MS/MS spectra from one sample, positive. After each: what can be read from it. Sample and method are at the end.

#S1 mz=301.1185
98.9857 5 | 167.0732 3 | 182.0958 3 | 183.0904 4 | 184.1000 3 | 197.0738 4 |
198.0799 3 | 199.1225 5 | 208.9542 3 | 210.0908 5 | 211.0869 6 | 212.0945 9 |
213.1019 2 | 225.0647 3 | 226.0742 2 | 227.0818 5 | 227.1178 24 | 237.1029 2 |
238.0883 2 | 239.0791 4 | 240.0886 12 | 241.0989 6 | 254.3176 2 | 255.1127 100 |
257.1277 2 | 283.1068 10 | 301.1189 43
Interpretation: The ion is C16H17N2O4+. May be an in-source fragment. Observed at 22 s.
Fragment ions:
  211.0869: C13H11N2O+ (loss of C3H6O3)
  227.0818: C13H11N2O2+ (loss of C3H6O2)
  227.1178: C14H15N2O+ (loss of C2H2O3)
  241.0989: C14H13N2O2+ (loss of C2H4O2)
  255.1127: C15H15N2O2+ (loss of CH2O2)
  301.1189: C16H17N2O4+ precursor

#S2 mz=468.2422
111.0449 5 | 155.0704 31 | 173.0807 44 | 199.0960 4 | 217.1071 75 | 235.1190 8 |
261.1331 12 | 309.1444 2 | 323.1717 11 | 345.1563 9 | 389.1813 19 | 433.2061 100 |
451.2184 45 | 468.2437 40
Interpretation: Ion C20H38NO11+, likely [M+NH4]+ of C20H34O11; structure open. Class: Carboxylic acids and derivatives. Observed at 22 s.
Fragment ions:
  111.0449: C6H7O2+
  155.0704: C8H11O3+
  173.0807: C8H13O4+
  217.1071: C10H17O5+
  235.1190: C10H19O6+
  261.1331: C12H21O6+
  323.1717: C14H27O8+ (loss of C6H11NO3)
  389.1813: C18H29O9+ (loss of C2H9NO2)
  433.2061: C20H33O10+ (loss of H2O + NH3)
  451.2184: C20H35O11+ (loss of NH3)
  468.2437: C20H38NO11+ precursor
Ranked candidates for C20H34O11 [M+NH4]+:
  O=C(O)CCCCC(=O)OCCOCCOC(=O)CCCCC(=O)OCCOCCO (in silico): 0.11
  none of these: 0.89

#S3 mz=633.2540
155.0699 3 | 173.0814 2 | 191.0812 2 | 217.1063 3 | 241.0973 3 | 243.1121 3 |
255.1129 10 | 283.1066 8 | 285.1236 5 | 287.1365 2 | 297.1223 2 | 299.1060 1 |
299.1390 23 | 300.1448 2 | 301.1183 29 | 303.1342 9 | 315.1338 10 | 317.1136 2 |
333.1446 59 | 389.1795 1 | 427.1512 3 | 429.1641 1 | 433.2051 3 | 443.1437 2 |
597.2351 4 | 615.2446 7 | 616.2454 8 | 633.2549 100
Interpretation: Ion C33H37N4O9+, likely [M+H]+ of C33H36N4O9; structure open. Observed at 22 s.
Fragment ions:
  155.0699: C8H11O3+
  241.0973: C14H13N2O2+
  255.1129: C15H15N2O2+
  283.1066: C13H17NO6+•
  285.1236: C16H17N2O3+
  299.1390: C17H19N2O3+
  301.1183: C16H17N2O4+
  303.1342: C16H19N2O4+
  315.1338: C17H19N2O4+
  333.1446: C17H21N2O5+
  427.1512: C22H23N2O7+
  597.2351: C33H33N4O7+ (loss of 2 H2O)
  615.2446: C33H35N4O8+ (loss of H2O)
  633.2549: C33H37N4O9+ precursor

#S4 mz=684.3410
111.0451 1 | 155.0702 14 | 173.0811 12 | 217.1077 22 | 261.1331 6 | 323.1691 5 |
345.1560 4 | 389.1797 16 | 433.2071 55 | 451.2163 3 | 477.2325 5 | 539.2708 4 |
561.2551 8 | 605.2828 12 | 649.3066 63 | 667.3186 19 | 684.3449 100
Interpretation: Ion C30H54NO16+, likely [M+NH4]+ of C30H50O16; structure open. Observed at 23 s.
Fragment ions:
  155.0702: C8H11O3+
  173.0811: C8H13O4+
  217.1077: C10H17O5+
  261.1331: C12H21O6+
  345.1560: C16H25O8+
  433.2071: C20H33O10+
  477.2325: C22H37O11+
  539.2708: C24H43O13+ (loss of C6H11NO3)
  605.2828: C28H45O14+ (loss of C2H9NO2)
  649.3066: C30H49O15+ (loss of H2O + NH3)
  667.3186: C30H51O16+ (loss of NH3)
  684.3449: C30H54NO16+ precursor
Ranked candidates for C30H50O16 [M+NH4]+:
  O=C(O)CCCCC(=O)OCCOCCOC(=O)CCCCC(=O)OCCOCCOC(=O)CCCCC(=O)OCCOCCO (in silico): 0.20
  none of these: 0.80

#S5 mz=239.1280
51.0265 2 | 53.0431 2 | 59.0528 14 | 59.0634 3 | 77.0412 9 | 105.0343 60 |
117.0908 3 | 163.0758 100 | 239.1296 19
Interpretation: Ion C13H19O4+, likely [M+H]+ of C13H18O4; structure open. Observed at 35 s.
Fragment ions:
  105.0343: C7H5O+ (loss of C6H14O3)
  163.0758: C10H11O2+ (loss of C3H8O2)
  239.1296: C13H19O4+ precursor
Ranked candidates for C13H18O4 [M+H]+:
  1-(2-hydroxypropoxy)propan-2-yl benzoate, CC(O)COCC(C)OC(=O)c1ccccc1: 0.18
  1-(1-hydroxypropan-2-yloxy)propan-2-yl benzoate, CC(CO)OCC(C)OC(=O)c1ccccc1: 0.05
  2-(2-hydroxypropoxy)propyl benzoate, CC(O)COC(C)COC(=O)c1ccccc1: 0.03
  3-(3-hydroxypropoxy)propyl benzoate, O=C(OCCCOCCCO)c1ccccc1: 0.03
  none of these: 0.71

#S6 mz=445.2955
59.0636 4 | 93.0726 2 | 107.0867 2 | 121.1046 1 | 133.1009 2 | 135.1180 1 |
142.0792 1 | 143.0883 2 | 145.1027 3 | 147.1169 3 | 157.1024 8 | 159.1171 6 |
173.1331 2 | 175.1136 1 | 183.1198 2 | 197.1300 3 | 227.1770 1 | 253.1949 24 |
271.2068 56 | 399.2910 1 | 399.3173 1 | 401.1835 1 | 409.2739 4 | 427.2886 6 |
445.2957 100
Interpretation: Ion C27H41O5+, likely [M+H]+ of C27H40O5; structure open. Observed at 40 s.
Fragment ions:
  147.1169: C11H15+
  157.1024: C12H13+
  159.1171: C12H15+
  253.1949: C19H25+ (loss of C8H16O5)
  271.2068: C19H27O+ (loss of C8H14O4)
  409.2739: C27H37O3+ (loss of 2 H2O)
  445.2957: C27H41O5+ precursor

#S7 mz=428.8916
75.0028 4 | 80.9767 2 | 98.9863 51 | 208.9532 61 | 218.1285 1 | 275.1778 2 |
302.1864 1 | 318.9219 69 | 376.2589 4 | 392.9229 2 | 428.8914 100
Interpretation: [M+H]+, C9H15Cl6O4P, O=P(OC(CCl)CCl)(OC(CCl)CCl)OC(CCl)CCl, Tris(1,3-dichloro-2-propyl) phosphate [level 2]. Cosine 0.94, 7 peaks. Observed at 45 s.
Fragment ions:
  208.9532: C3H8Cl2O4P+
  428.8914: C9H16Cl6O4P+ precursor

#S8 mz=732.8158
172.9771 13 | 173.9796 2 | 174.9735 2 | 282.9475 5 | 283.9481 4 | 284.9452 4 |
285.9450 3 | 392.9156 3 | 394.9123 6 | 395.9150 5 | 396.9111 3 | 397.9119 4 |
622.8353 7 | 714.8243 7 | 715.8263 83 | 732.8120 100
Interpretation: Not annotated. Observed at 61 s.

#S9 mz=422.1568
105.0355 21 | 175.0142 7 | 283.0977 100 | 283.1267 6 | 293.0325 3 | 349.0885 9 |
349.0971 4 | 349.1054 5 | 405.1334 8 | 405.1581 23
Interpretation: The ion is C24H24NO6+. Class: Benzene and substituted derivatives. Observed at 62 s.
Fragment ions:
  283.0977: C17H15O4+ (loss of C7H9NO2)
  405.1334: C24H21O6+ (loss of NH3)
  405.1581: C24H23NO5+•

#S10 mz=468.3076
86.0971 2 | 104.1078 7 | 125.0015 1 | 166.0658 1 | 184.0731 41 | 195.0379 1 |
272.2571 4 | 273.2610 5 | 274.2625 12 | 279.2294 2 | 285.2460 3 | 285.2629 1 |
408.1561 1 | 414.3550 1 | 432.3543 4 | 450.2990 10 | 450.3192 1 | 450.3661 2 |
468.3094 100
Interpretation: [M+H]+ of LPC 14:0, C22H46NO7P (rule-based lipid annotation). The spectrum gives chain length, not branching or attachment site. Observed at 68 s.
Fragment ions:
  104.1078: C5H14NO+
  184.0731: C5H15NO4P+
  450.2990: C22H45NO6P+ (loss of H2O)
  468.3094: C22H47NO7P+ precursor

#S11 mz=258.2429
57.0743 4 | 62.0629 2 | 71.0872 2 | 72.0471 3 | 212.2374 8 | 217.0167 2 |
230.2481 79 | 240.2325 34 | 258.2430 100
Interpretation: Ion C15H32NO2+, likely [M+H]+ of C15H31NO2; structure open. Observed at 77 s.
Fragment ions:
  212.2374: C14H30N+ (loss of CH2O2)
  230.2481: C14H32NO+ (loss of CO)
  240.2325: C15H30NO+ (loss of H2O)
  258.2430: C15H32NO2+ precursor

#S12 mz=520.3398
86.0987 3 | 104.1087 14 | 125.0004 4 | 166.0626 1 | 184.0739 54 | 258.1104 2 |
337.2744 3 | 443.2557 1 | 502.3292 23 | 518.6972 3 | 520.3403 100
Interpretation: Lipid: LPC 18:2 (C26H50NO7P, [M+H]+). Observed at 82 s.
Fragment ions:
  125.0004: C2H6O4P+
  184.0739: C5H15NO4P+
  337.2744: C21H37O3+ (loss of C5H14NO4P)
  502.3292: C26H49NO6P+ (loss of H2O)
  520.3403: C26H51NO7P+ precursor

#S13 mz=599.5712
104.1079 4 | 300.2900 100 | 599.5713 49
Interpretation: Tentative composition C36H75N2O4+. Observed at 92 s.
Fragment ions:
  300.2900: C18H38NO2+
  599.5713: C36H75N2O4+ precursor

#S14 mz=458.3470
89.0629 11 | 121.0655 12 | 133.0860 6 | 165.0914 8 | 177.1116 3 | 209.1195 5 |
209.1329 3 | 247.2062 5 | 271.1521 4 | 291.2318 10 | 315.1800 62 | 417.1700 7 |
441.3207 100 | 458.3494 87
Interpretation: Ion C25H48NO6+, likely [M+NH4]+ of C25H44O6; structure open. Class: Benzene and substituted derivatives. Observed at 92 s.
Fragment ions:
  121.0655: C8H9O+
  165.0914: C10H13O2+
  247.2062: C17H27O+
  315.1800: C16H27O6+ (loss of C9H21N)
  441.3207: C25H45O6+ (loss of NH3)
  458.3494: C25H48NO6+ precursor
Ranked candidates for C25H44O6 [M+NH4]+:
  CCCCCCC(C)(C)c1ccc(OCCOCCOCCOCCOCCO)cc1: 0.50
  CCCCCCCCCc1ccc(OCCOCCOCCOCCOCCO)cc1: 0.06
  CCC(C)CCC(CC)c1ccc(OCCOCCOCCOCCOCCO)cc1: 0.04
  CCCCCC(C)(CC)c1ccc(OCCOCCOCCOCCOCCO)cc1: 0.04
  none of these: 0.36

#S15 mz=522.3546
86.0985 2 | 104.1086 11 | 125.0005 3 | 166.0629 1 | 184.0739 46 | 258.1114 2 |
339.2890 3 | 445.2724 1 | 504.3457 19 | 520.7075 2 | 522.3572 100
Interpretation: LPC 18:1, C26H52NO7P, [M+H]+; lysophosphatidylcholine by its class-specific fragments. Observed at 105 s.
Fragment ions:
  125.0005: C2H6O4P+
  184.0739: C5H15NO4P+
  339.2890: C21H39O3+ (loss of C5H14NO4P)
  504.3457: C26H51NO6P+ (loss of H2O)
  522.3572: C26H53NO7P+ precursor

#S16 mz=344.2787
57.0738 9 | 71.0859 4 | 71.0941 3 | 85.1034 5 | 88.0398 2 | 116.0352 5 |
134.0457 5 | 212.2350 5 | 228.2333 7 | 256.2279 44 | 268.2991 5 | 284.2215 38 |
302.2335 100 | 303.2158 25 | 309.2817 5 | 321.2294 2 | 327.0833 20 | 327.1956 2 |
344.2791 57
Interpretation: The ion is C19H38NO4+. Observed at 111 s.
Fragment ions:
  116.0352: C4H6NO3+
  134.0457: C4H8NO4+
  228.2333: C14H30NO+ (loss of C5H8O3)
  256.2279: C15H30NO2+ (loss of C4H8O2)
  302.2335: C16H32NO4+ (loss of C3H6)
  344.2791: C19H38NO4+ precursor

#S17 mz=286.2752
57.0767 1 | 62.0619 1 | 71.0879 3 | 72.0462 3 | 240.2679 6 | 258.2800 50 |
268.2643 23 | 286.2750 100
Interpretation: Ion C17H36NO2+, likely [M+H]+ of C17H35NO2; structure open. Observed at 115 s.
Fragment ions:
  258.2800: C16H36NO+ (loss of CO)
  268.2643: C17H34NO+ (loss of H2O)
  286.2750: C17H36NO2+ precursor

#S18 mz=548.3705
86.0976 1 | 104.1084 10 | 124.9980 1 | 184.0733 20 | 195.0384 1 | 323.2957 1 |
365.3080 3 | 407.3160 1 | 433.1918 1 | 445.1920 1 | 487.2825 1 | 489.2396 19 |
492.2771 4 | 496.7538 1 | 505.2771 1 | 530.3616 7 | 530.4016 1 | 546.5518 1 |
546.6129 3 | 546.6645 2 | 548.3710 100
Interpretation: Fragments are those of a lysophosphatidylcholine. Mass fits LPC 20:2, C28H54NO7P, as [M+H]+. Double-bond position and branching are not determined. Observed at 118 s.
Fragment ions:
  86.0976: C5H12N+
  184.0733: C5H15NO4P+
  323.2957: C21H39O2+
  530.3616: C28H53NO6P+ (loss of H2O)
  548.3710: C28H55NO7P+ precursor

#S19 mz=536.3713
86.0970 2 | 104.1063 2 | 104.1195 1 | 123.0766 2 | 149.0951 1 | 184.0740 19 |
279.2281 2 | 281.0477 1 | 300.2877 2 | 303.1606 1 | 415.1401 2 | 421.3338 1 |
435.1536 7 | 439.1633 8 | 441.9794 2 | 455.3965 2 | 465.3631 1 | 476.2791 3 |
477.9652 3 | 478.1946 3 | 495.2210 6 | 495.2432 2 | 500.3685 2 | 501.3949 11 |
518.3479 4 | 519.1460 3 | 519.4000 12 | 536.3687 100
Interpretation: Fragments are those of a lysophosphatidylcholine. Mass fits LPC 19:1, C27H54NO7P, as [M+H]+. Double-bond position and branching are not determined. Observed at 131 s.
Fragment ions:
  86.0970: C5H12N+
  104.1063: C5H14NO+
  184.0740: C5H15NO4P+
  536.3687: C27H55NO7P+ precursor

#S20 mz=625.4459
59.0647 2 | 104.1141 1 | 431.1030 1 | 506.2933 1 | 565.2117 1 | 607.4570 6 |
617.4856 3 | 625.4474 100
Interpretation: Not annotated. Observed at 151 s.

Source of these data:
Organism listed for the study: Homo sapiens/Rattus norvegicus
Study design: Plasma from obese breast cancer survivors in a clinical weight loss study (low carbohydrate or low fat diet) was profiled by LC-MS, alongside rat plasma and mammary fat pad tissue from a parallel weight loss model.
Method: QTOF positive mode
Data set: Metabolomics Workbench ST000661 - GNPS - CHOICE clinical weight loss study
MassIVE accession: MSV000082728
